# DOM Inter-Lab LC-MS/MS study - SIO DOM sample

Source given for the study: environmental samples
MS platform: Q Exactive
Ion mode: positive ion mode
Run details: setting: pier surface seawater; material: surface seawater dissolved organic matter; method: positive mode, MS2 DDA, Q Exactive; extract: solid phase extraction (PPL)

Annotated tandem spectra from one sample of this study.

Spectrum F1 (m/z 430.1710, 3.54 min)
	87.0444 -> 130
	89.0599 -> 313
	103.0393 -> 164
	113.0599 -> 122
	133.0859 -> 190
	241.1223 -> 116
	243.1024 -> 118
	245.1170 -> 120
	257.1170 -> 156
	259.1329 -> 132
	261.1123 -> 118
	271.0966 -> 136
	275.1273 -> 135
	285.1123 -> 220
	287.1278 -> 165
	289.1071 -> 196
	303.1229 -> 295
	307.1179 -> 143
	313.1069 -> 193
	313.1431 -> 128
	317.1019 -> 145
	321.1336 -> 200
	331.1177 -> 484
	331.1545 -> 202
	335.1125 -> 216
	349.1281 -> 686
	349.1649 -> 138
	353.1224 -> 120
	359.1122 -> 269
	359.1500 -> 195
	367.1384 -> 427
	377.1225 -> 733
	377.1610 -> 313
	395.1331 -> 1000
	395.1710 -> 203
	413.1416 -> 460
Ion C19H28NO10+, likely [M+NH4]+ of C19H24O10; structure open. (p = 0.97).
Fragment ions: 87.0444 C4H7O2+; 89.0599 C4H9O2+; 103.0393 C4H7O3+; 113.0599 C6H9O2+; 133.0859 C6H13O3+; 241.1223 C16H17O2+; 245.1170 C15H17O3+; 257.1170 C16H17O3+; 259.1329 C16H19O3+; 261.1123 C15H17O4+; 271.0966 C16H15O4+; 275.1273 C16H19O4+; 285.1123 C17H17O4+; 287.1278 C17H19O4+; 289.1071 C16H17O5+; 303.1229 C17H19O5+; 307.1179 C16H19O6+; 313.1069 C18H17O5+; 317.1019 C17H17O6+; 321.1336 C17H21O6+; 331.1177 C18H19O6+ (loss of CH9NO4); 335.1125 C17H19O7+ (loss of C2H9NO3); 349.1281 C18H21O7+ (loss of CH7NO3); 353.1224 C17H21O8+ (loss of C2H7NO2); 359.1122 C19H19O7+ (loss of H9NO3); 367.1384 C18H23O8+ (loss of CH5NO2); 377.1225 C19H21O8+ (loss of 2 H2O + NH3); 395.1331 C19H23O9+ (loss of H2O + NH3)

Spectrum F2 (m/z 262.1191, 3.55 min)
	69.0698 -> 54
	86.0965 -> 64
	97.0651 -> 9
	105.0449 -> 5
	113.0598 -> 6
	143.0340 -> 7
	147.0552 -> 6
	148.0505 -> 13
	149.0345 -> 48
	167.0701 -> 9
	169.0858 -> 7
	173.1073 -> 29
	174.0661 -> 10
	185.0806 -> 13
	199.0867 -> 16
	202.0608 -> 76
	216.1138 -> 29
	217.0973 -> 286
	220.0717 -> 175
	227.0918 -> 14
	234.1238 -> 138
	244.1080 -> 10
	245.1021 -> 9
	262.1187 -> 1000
Level 2: Imazapyr | C13H15N3O3 | [M+H]+ | CC(C)C1(C)N=C(c2ncccc2C(=O)O)NC1=O.
Fragment ions: 69.0698 C5H9+; 86.0965 C5H12N+; 97.0651 C6H9O+; 105.0449 C6H5N2+; 147.0552 C8H7N2O+; 148.0505 C7H6N3O+; 149.0345 C7H5N2O2+; 173.1073 C11H13N2+ (loss of C2H3NO3); 174.0661 C9H8N3O+ (loss of C4H8O2); 199.0867 C12H11N2O+ (loss of CH5NO2); 202.0608 C10H8N3O2+ (loss of C3H8O); 216.1138 C12H14N3O+ (loss of CH2O2); 217.0973 C12H13N2O2+ (loss of CH3NO); 220.0717 C10H10N3O3+ (loss of C3H6); 234.1238 C12H16N3O2+ (loss of CO); 244.1080 C13H14N3O2+ (loss of H2O); 262.1187 C13H16N3O3+ (precursor)

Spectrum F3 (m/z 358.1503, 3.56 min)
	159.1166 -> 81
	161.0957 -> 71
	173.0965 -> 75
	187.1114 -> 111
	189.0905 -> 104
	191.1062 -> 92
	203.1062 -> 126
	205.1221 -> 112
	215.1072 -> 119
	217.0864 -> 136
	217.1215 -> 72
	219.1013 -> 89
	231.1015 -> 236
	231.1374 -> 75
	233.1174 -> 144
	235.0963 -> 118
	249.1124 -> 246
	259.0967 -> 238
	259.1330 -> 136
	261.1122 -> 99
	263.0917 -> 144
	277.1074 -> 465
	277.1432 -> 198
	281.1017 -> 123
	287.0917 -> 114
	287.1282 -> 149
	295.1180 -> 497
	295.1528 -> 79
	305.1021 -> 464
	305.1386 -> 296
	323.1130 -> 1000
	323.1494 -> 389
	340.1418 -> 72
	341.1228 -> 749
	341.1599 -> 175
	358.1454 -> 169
Ion C16H24NO8+, likely [M+NH4]+ of C16H20O8; structure open. (p = 0.97).
Fragment ions: 159.1166 C12H15+; 161.0957 C11H13O+; 173.0965 C12H13O+; 187.1114 C13H15O+; 189.0905 C12H13O2+; 191.1062 C12H15O2+; 203.1062 C13H15O2+; 205.1221 C13H17O2+; 215.1072 C14H15O2+; 217.0864 C13H13O3+; 217.1215 C14H17O2+; 219.1013 C13H15O3+; 231.1015 C14H15O3+; 231.1374 C15H19O2+; 233.1174 C14H17O3+; 235.0963 C13H15O4+; 249.1124 C14H17O4+; 259.0967 C15H15O4+ (loss of CH9NO4); 261.1122 C15H17O4+ (loss of CH7NO4); 263.0917 C14H15O5+ (loss of C2H9NO3); 277.1074 C15H17O5+ (loss of CH7NO3); 281.1017 C14H17O6+ (loss of C2H7NO2); 287.0917 C16H15O5+ (loss of H9NO3); 295.1180 C15H19O6+ (loss of CH5NO2); 305.1021 C16H17O6+ (loss of 2 H2O + NH3); 323.1130 C16H19O7+ (loss of H2O + NH3); 341.1228 C16H21O8+ (loss of NH3)

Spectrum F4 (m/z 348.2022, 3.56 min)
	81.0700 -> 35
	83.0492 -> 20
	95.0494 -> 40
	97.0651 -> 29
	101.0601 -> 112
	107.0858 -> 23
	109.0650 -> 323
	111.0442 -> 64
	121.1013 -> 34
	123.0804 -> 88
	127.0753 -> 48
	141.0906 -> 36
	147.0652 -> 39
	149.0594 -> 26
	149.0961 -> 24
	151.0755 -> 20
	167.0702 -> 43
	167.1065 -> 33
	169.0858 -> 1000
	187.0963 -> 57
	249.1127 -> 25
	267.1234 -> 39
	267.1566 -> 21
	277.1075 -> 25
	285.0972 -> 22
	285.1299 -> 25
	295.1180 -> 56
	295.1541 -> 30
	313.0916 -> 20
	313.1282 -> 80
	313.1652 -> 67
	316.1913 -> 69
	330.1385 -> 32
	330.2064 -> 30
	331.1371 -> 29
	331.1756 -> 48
Ion C16H30NO7+, likely [M+NH4]+ of C16H26O7; structure open. (p = 0.94).
Fragment ions: 101.0601 C5H9O2+; 109.0650 C7H9O+; 111.0442 C6H7O2+; 127.0753 C7H11O2+; 167.0702 C9H11O3+; 169.0858 C9H13O3+; 187.0963 C9H15O4+; 313.1652 C16H25O6+ (loss of H2O + NH3); 331.1756 C16H27O7+ (loss of NH3)

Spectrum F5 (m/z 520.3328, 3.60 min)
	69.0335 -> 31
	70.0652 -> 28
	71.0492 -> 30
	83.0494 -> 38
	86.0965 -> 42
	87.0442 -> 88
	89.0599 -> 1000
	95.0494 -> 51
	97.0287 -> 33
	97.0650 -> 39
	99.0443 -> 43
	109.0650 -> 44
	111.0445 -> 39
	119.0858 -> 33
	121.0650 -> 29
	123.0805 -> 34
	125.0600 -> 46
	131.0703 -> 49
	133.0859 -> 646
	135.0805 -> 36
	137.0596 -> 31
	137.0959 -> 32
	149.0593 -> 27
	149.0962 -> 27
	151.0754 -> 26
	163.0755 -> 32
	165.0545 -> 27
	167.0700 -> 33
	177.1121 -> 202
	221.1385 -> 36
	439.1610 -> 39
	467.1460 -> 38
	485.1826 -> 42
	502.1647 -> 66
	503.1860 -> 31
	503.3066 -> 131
C22H46O12, [M+NH4]+: undecaethylene glycol or an isomer (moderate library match). OCCOCCOCCOCCOCCOCCOCCOCCOCCOCCOCCO.
Fragment ions: 87.0442 C4H7O2+; 89.0599 C4H9O2+; 131.0703 C6H11O3+; 133.0859 C6H13O3+; 177.1121 C8H17O4+; 221.1385 C10H21O5+; 503.3066 C22H47O12+ (loss of NH3)

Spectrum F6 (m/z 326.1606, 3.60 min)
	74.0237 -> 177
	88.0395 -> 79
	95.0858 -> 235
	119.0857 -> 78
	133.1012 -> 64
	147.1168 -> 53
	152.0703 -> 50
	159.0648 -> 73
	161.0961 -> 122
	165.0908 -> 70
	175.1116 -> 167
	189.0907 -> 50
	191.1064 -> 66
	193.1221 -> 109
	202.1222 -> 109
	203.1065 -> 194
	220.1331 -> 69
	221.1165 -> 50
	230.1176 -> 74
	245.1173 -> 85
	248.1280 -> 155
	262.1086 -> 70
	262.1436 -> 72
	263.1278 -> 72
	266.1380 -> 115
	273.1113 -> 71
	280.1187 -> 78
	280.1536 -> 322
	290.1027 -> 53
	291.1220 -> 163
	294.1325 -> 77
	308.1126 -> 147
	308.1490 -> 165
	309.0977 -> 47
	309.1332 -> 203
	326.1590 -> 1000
Composition C16H24NO6+; not identified further. Likely class: Carboxylic acids and derivatives. (p = 1.00).
Fragment ions: 74.0237 C2H4NO2+; 88.0395 C3H6NO2+; 95.0858 C7H11+; 119.0857 C9H11+; 133.1012 C10H13+; 147.1168 C11H15+; 152.0703 C8H10NO2+; 159.0648 C7H11O4+; 161.0961 C11H13O+; 165.0908 C10H13O2+; 175.1116 C12H15O+; 189.0907 C12H13O2+; 191.1064 C12H15O2+; 193.1221 C12H17O2+; 202.1222 C13H16NO+; 203.1065 C13H15O2+; 220.1331 C13H18NO2+; 221.1165 C13H17O3+; 230.1176 C14H16NO2+ (loss of C2H8O4); 245.1173 C15H17O3+ (loss of CH7NO3); 248.1280 C14H18NO3+ (loss of C2H6O3); 262.1436 C15H20NO3+ (loss of CH2O2 + H2O); 263.1278 C15H19O4+ (loss of CH5NO2); 266.1380 C14H20NO4+ (loss of C2H4O2); 280.1187 C14H18NO5+ (loss of C2H6O); 280.1536 C15H22NO4+ (loss of CH2O2); 291.1220 C16H19O5+ (loss of H2O + NH3); 308.1490 C16H22NO5+ (loss of H2O); 309.1332 C16H21O6+ (loss of NH3); 326.1590 C16H24NO6+ (precursor)

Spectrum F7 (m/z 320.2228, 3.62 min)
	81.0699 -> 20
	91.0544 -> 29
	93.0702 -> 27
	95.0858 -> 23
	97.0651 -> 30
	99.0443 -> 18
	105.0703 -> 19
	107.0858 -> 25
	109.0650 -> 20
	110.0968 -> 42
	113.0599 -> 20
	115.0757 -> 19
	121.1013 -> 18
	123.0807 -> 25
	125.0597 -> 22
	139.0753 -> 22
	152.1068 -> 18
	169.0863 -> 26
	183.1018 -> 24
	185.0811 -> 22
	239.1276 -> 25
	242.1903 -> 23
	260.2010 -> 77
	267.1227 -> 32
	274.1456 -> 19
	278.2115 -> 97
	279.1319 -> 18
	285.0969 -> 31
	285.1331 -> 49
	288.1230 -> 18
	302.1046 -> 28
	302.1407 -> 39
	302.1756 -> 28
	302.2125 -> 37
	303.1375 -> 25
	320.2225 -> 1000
Composition C19H30NO3+; not identified further. (p = 0.99).
Fragment ions: 81.0699 C6H9+; 91.0544 C7H7+; 93.0702 C7H9+; 95.0858 C7H11+; 97.0651 C6H9O+; 99.0443 C5H7O2+; 105.0703 C8H9+; 107.0858 C8H11+; 109.0650 C7H9O+; 110.0968 C7H12N+; 113.0599 C6H9O2+; 115.0757 C6H11O2+; 125.0597 C7H9O2+; 139.0753 C8H11O2+; 152.1068 C9H14NO+; 169.0863 C9H13O3+; 183.1018 C10H15O3+; 242.1903 C17H24N+ (loss of C2H6O3); 260.2010 C17H26NO+ (loss of C2H4O2); 278.2115 C17H28NO2+ (loss of C2H2O); 302.2125 C19H28NO2+ (loss of H2O); 320.2225 C19H30NO3+ (precursor)
Possible structures (probability): formestane, CC12CCC3C(CCC4=C(O)C(=O)CCC43C)C1CCC2=O as [M+NH4]+, p=8%; CCCC1(O)C(CC=C(C)CC=CC(C)C)=NC(=O)C(C)=C1O as [M+H]+, p=6%; CC12CCC(=O)C=C1CCC1C2CCC2(C)C(=O)CCC12O as [M+NH4]+, p=4%; not listed, p=82%

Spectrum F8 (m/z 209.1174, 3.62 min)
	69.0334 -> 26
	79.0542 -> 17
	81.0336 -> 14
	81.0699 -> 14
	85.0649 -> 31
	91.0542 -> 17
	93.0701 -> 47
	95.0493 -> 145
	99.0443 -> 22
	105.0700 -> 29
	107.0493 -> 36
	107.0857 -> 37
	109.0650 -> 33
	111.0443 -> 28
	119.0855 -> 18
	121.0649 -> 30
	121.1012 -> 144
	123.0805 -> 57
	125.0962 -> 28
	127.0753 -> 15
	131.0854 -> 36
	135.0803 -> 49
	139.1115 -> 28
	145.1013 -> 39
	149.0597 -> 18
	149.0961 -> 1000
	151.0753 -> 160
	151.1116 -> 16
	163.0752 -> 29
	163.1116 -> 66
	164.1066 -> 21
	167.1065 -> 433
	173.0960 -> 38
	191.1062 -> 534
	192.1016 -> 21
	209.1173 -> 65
Composition C12H17O3+; not identified further. (p = 1.00).
Fragment ions: 93.0701 C7H9+; 95.0493 C6H7O+; 135.0803 C9H11O+ (loss of C3H6O2); 149.0961 C10H13O+ (loss of C2H4O2); 151.0753 C9H11O2+ (loss of C3H6O); 163.1116 C11H15O+ (loss of CH2O2); 167.1065 C10H15O2+ (loss of C2H2O); 191.1062 C12H15O2+ (loss of H2O); 209.1173 C12H17O3+ (precursor)

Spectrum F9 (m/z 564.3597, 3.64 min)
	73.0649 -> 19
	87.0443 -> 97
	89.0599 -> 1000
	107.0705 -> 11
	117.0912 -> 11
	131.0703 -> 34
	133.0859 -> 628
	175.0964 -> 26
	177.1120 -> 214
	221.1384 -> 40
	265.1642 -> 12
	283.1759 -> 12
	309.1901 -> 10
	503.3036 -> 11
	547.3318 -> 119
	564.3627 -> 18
Neutral formula C24H50O13 ([M+NH4]+); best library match dodecaethylene glycol, SMILES OCCOCCOCCOCCOCCOCCOCCOCCOCCOCCOCCOCCO. (Organooxygen compounds).
Fragment ions: 73.0649 C4H9O+; 87.0443 C4H7O2+; 89.0599 C4H9O2+ (*CCOCCO); 117.0912 C6H13O2+; 131.0703 C6H11O3+; 133.0859 C6H13O3+ (*CCOCCOCCO); 175.0964 C8H15O4+; 177.1120 C8H17O4+ (*CCOCCOCCOCCO); 221.1384 C10H21O5+ (*CCOCCOCCOCCOCCO); 265.1642 C12H25O6+ (*CCOCCOCCOCCOCCOCCO); 309.1901 C14H29O7+ (*CCOCCOCCOCCOCCOCCOCCO); 547.3318 C24H51O13+ (loss of NH3); 564.3627 C24H54NO13+ (precursor)

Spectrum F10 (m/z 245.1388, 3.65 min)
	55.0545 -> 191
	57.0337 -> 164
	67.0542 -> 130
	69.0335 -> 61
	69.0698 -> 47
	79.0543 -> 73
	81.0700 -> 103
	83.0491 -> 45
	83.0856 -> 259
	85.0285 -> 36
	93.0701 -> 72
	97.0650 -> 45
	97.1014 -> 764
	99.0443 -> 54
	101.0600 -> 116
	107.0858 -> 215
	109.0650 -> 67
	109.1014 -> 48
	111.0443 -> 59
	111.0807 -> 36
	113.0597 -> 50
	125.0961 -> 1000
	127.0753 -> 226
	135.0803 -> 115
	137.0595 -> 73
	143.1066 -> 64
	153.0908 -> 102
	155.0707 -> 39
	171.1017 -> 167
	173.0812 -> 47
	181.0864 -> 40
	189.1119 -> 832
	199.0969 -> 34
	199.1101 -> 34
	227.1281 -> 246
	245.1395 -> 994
Level 3: related to the [M+H]+ ion of Diethyl 2-methyl-3-oxosuccinate, CCOC(=O)C(=O)C(C)C(=O)OCC, with +C3H6 (+42.0470 Da). Formula C12H20O5, [M+H]+. The scaffold is a hypothesis.
Fragment ions: 55.0545 C4H7+; 57.0337 C3H5O+; 67.0542 C5H7+; 69.0335 C4H5O+; 69.0698 C5H9+; 79.0543 C6H7+; 81.0700 C6H9+; 83.0856 C6H11+; 93.0701 C7H9+; 97.1014 C7H13+; 107.0858 C8H11+; 109.1014 C8H13+; 111.0807 C7H11O+; 125.0961 C8H13O+; 135.0803 C9H11O+; 153.0908 C9H13O2+ (loss of C3H8O3); 171.1017 C9H15O3+ (loss of C3H6O2); 189.1119 C9H17O4+ (loss of C3H4O); 245.1395 C12H21O5+ (precursor)

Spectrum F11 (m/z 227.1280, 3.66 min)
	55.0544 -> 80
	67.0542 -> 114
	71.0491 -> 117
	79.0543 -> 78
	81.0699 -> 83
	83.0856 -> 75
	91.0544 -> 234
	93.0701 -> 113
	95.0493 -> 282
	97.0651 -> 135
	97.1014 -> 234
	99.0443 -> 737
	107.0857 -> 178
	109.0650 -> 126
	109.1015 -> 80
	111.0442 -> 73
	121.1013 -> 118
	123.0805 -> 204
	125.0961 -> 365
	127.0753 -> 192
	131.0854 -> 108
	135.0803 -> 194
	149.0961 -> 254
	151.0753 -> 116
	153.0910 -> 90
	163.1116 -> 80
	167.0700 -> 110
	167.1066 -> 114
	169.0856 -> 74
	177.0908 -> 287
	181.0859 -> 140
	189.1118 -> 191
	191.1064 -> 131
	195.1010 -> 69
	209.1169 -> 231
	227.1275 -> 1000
Composition C12H19O4+; not identified further. (p = 1.00) Possibly an in-source product of F10.
Fragment ions: 55.0544 C4H7+; 67.0542 C5H7+; 71.0491 C4H7O+; 79.0543 C6H7+; 81.0699 C6H9+; 83.0856 C6H11+; 91.0544 C7H7+; 93.0701 C7H9+; 95.0493 C6H7O+; 97.0651 C6H9O+; 97.1014 C7H13+; 99.0443 C5H7O2+; 107.0857 C8H11+; 109.0650 C7H9O+; 109.1015 C8H13+; 111.0442 C6H7O2+; 125.0961 C8H13O+; 127.0753 C7H11O2+; 131.0854 C10H11+ (loss of C2H8O4); 135.0803 C9H11O+ (loss of C3H8O3); 149.0961 C10H13O+ (loss of C2H6O3); 151.0753 C9H11O2+ (loss of C3H8O2); 153.0910 C9H13O2+ (loss of C3H6O2); 163.1116 C11H15O+ (loss of CH2O2 + H2O); 167.0700 C9H11O3+ (loss of C3H8O); 167.1066 C10H15O2+ (loss of C2H4O2); 169.0856 C9H13O3+ (loss of C3H6O); 177.0908 C11H13O2+ (loss of CH6O2); 181.0859 C10H13O3+ (loss of C2H6O); 189.1118 C9H17O4+ (loss of C3H2); 191.1064 C12H15O2+ (loss of 2 H2O); 195.1010 C11H15O3+ (loss of CH4O); 209.1169 C12H17O3+ (loss of H2O); 227.1275 C12H19O4+ (precursor)

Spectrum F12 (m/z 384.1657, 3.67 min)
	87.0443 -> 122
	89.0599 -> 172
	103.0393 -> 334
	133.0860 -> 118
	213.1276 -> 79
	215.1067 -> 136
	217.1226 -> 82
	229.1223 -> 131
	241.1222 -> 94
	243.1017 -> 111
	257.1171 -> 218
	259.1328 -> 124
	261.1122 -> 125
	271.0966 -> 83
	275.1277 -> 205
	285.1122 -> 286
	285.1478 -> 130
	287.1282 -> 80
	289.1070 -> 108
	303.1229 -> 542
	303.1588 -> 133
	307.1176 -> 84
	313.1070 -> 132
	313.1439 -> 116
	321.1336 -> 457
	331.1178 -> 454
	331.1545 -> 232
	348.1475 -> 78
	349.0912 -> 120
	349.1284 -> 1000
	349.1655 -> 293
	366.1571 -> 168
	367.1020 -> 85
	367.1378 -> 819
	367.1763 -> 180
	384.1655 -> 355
Composition C18H26NO8+; not identified further. (p = 1.00).
Fragment ions: 87.0443 C4H7O2+; 89.0599 C4H9O2+; 103.0393 C4H7O3+; 133.0860 C6H13O3+; 213.1276 C15H17O+; 215.1067 C14H15O2+; 217.1226 C14H17O2+; 229.1223 C15H17O2+; 241.1222 C16H17O2+; 243.1017 C15H15O3+; 257.1171 C16H17O3+; 259.1328 C16H19O3+; 261.1122 C15H17O4+; 271.0966 C16H15O4+; 275.1277 C16H19O4+; 285.1122 C17H17O4+ (loss of CH9NO4); 287.1282 C17H19O4+ (loss of CH7NO4); 289.1070 C16H17O5+ (loss of C2H9NO3); 303.1229 C17H19O5+ (loss of CH7NO3); 307.1176 C16H19O6+ (loss of C2H7NO2); 313.1070 C18H17O5+ (loss of H9NO3); 321.1336 C17H21O6+ (loss of CH5NO2); 331.1178 C18H19O6+ (loss of 2 H2O + NH3); 349.1284 C18H21O7+ (loss of H2O + NH3); 367.1378 C18H23O8+ (loss of NH3); 384.1655 C18H26NO8+ (precursor)

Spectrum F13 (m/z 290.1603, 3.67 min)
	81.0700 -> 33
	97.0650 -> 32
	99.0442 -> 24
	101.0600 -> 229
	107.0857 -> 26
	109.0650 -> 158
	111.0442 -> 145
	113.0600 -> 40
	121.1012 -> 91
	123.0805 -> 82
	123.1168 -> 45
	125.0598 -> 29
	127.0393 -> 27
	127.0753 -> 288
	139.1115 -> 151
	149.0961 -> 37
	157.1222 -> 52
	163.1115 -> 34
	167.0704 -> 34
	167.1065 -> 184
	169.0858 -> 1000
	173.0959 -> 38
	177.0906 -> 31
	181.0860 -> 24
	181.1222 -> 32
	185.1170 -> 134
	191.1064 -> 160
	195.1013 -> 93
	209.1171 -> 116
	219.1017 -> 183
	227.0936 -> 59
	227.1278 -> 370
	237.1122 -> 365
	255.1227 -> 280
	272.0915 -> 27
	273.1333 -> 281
Composition C13H24NO6+; not identified further. (p = 0.99).
Fragment ions: 101.0600 C5H9O2+; 109.0650 C7H9O+; 111.0442 C6H7O2+; 113.0600 C6H9O2+; 123.1168 C9H15+; 127.0753 C7H11O2+; 139.1115 C9H15O+; 157.1222 C9H17O2+; 167.1065 C10H15O2+; 169.0858 C9H13O3+; 185.1170 C10H17O3+; 191.1064 C12H15O2+ (loss of CH9NO4); 195.1013 C11H15O3+ (loss of C2H9NO3); 209.1171 C12H17O3+ (loss of CH7NO3); 219.1017 C13H15O3+ (loss of H9NO3); 227.1278 C12H19O4+ (loss of CH5NO2); 237.1122 C13H17O4+ (loss of 2 H2O + NH3); 255.1227 C13H19O5+ (loss of H2O + NH3); 273.1333 C13H21O6+ (loss of NH3)

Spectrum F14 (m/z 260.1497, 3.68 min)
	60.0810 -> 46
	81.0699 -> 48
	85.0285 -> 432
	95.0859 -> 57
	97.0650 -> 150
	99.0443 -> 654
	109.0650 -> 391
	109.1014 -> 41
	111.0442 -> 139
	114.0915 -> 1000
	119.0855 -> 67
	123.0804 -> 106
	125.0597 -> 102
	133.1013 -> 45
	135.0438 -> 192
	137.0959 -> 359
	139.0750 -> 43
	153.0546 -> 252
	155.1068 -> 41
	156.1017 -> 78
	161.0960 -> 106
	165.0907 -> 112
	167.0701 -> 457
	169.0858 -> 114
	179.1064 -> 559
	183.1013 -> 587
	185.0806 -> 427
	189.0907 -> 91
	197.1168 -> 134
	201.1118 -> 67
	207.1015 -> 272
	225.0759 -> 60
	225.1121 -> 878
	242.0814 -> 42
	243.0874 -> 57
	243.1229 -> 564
Fragments are those of a acylcarnitine. Mass fits CAR 5:1;O, C12H21NO5, as [M+H]+.
Fragment ions: 60.0810 C3H10N+; 81.0699 C6H9+; 85.0285 C4H5O2+; 95.0859 C7H11+; 97.0650 C6H9O+; 99.0443 C5H7O2+; 109.0650 C7H9O+; 109.1014 C8H13+; 111.0442 C6H7O2+; 114.0915 C6H12NO+; 119.0855 C9H11+; 125.0597 C7H9O2+; 133.1013 C10H13+; 135.0438 C8H7O2+; 137.0959 C9H13O+; 139.0750 C8H11O2+; 155.1068 C9H15O2+; 156.1017 C8H14NO2+; 161.0960 C11H13O+ (loss of CH9NO4); 165.0907 C10H13O2+ (loss of C2H9NO3); 167.0701 C9H11O3+ (loss of C3H11NO2); 169.0858 C9H13O3+ (loss of C3H9NO2); 179.1064 C11H15O2+ (loss of CH7NO3); 183.1013 C10H15O3+ (loss of C2H7NO2); 185.0806 C9H13O4+ (loss of C3H9NO); 189.0907 C12H13O2+ (loss of H9NO3); 197.1168 C11H17O3+ (loss of CH5NO2); 201.1118 C10H17O4+ (loss of C2H5NO); 207.1015 C12H15O3+ (loss of 2 H2O + NH3); 225.1121 C12H17O4+ (loss of H2O + NH3); 243.1229 C12H19O5+ (loss of NH3)

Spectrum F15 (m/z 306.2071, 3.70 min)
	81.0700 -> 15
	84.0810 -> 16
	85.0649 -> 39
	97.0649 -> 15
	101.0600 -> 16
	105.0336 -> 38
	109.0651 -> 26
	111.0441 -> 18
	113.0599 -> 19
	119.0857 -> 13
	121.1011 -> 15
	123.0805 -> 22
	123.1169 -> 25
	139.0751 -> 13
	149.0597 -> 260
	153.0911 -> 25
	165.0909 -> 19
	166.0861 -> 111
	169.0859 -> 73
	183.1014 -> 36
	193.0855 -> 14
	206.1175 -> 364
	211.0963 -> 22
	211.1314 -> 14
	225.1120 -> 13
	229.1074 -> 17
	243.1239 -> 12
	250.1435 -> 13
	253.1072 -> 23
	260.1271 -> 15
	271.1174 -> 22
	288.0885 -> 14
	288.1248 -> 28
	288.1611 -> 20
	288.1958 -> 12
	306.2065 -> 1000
Ion C18H28NO3+, likely [M+H]+ of C18H27NO3; structure open. Likely class: Benzene and substituted derivatives. (p = 0.94).
Fragment ions: 81.0700 C6H9+; 84.0810 C5H10N+; 85.0649 C5H9O+; 97.0649 C6H9O+; 101.0600 C5H9O2+; 105.0336 C7H5O+; 109.0651 C7H9O+; 111.0441 C6H7O2+; 113.0599 C6H9O2+; 123.1169 C9H15+; 149.0597 C9H9O2+; 153.0911 C9H13O2+; 165.0909 C10H13O2+; 166.0861 C9H12NO2+; 169.0859 C9H13O3+; 183.1014 C10H15O3+; 206.1175 C12H16NO2+; 306.2065 C18H28NO3+ (precursor)
Possible structures for C18H27NO3 [M+H]+ (probability): CC1(C)CC(O)CC(C)(C)N1CCOC(=O)c1ccccc1 (in silico), p=20%; not listed, p=80%

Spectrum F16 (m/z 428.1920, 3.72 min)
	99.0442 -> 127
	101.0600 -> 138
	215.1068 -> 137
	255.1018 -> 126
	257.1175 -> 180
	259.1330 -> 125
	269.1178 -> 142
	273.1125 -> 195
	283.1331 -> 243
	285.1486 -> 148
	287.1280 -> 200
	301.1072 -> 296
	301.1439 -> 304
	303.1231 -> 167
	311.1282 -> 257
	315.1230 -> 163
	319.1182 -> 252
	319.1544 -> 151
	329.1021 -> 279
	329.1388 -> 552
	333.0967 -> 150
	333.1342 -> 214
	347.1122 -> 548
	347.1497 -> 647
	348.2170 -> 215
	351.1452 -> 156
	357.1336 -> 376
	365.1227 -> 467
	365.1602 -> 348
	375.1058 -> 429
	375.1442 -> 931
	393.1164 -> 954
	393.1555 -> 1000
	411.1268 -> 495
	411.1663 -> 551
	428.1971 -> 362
Ion C20H30NO9+, likely [M+NH4]+ of C20H26O9; structure open. (p = 0.97).
Fragment ions: 99.0442 C5H7O2+; 101.0600 C5H9O2+; 215.1068 C14H15O2+; 259.1330 C16H19O3+; 269.1178 C17H17O3+; 283.1331 C18H19O3+; 285.1486 C18H21O3+; 287.1280 C17H19O4+; 301.1072 C17H17O5+; 301.1439 C18H21O4+; 303.1231 C17H19O5+; 311.1282 C19H19O4+; 315.1230 C18H19O5+; 319.1182 C17H19O6+; 319.1544 C18H23O5+; 329.1021 C18H17O6+ (loss of C2H13NO3); 329.1388 C19H21O5+ (loss of CH9NO4); 333.0967 C17H17O7+ (loss of C3H13NO2); 333.1342 C18H21O6+ (loss of C2H9NO3); 347.1122 C18H19O7+ (loss of C2H11NO2); 347.1497 C19H23O6+ (loss of CH7NO3); 351.1452 C18H23O7+ (loss of C2H7NO2); 357.1336 C20H21O6+ (loss of H9NO3); 365.1227 C18H21O8+ (loss of C2H9NO); 365.1602 C19H25O7+ (loss of CH5NO2); 375.1442 C20H23O7+ (loss of 2 H2O + NH3); 393.1555 C20H25O8+ (loss of H2O + NH3); 411.1663 C20H27O9+ (loss of NH3)

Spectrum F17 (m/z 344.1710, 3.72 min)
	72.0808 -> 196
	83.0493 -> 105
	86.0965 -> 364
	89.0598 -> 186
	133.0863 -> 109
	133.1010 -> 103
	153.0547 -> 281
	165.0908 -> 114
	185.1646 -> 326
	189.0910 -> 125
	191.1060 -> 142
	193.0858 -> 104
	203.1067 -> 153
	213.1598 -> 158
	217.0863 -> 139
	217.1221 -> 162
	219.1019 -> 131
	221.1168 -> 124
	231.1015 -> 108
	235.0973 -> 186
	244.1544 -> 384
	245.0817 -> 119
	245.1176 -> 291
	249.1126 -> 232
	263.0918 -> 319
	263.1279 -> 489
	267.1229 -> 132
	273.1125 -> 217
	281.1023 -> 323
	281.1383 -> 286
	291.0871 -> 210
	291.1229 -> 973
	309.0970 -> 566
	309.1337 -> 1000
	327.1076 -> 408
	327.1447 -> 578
Composition C16H26NO7+; not identified further. (p = 1.00).
Fragment ions: 83.0493 C5H7O+; 89.0598 C4H9O2+; 133.0863 C6H13O3+; 133.1010 C10H13+; 153.0547 C8H9O3+; 165.0908 C10H13O2+; 189.0910 C12H13O2+; 191.1060 C12H15O2+; 193.0858 C11H13O3+; 203.1067 C13H15O2+; 217.0863 C13H13O3+; 217.1221 C14H17O2+; 219.1019 C13H15O3+; 221.1168 C13H17O3+; 231.1015 C14H15O3+; 235.0973 C13H15O4+; 244.1544 C12H22NO4+; 245.0817 C14H13O4+ (loss of C2H13NO3); 245.1176 C15H17O3+ (loss of CH9NO4); 249.1126 C14H17O4+ (loss of C2H9NO3); 263.0918 C14H15O5+ (loss of C2H11NO2); 263.1279 C15H19O4+ (loss of CH7NO3); 267.1229 C14H19O5+ (loss of C2H7NO2); 273.1125 C16H17O4+ (loss of H9NO3); 281.1023 C14H17O6+ (loss of C2H9NO); 281.1383 C15H21O5+ (loss of CH5NO2); 291.1229 C16H19O5+ (loss of 2 H2O + NH3); 309.1337 C16H21O6+ (loss of H2O + NH3); 327.1447 C16H23O7+ (loss of NH3)

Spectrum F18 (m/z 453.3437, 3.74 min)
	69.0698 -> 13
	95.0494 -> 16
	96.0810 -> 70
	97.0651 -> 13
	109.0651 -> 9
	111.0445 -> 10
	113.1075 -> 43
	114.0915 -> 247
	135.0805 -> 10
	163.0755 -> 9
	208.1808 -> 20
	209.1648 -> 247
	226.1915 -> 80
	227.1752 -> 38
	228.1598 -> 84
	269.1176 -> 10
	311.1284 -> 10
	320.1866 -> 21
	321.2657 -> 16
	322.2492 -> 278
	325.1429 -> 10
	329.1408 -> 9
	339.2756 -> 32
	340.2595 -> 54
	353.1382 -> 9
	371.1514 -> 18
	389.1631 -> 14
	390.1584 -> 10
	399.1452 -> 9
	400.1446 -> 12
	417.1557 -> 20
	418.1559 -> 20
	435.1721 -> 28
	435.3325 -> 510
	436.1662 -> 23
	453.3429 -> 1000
Composition C24H45N4O4+; not identified further. (p = 0.99).
Fragment ions: 96.0810 C6H10N+; 113.1075 C6H13N2+; 114.0915 C6H12NO+; 209.1648 C12H21N2O+; 226.1915 C12H24N3O+; 227.1752 C12H23N2O2+; 228.1598 C12H22NO3+; 322.2492 C18H32N3O2+; 339.2756 C18H35N4O2+; 340.2595 C18H34N3O3+; 435.3325 C24H43N4O3+ (loss of H2O); 453.3429 C24H45N4O4+ (precursor)
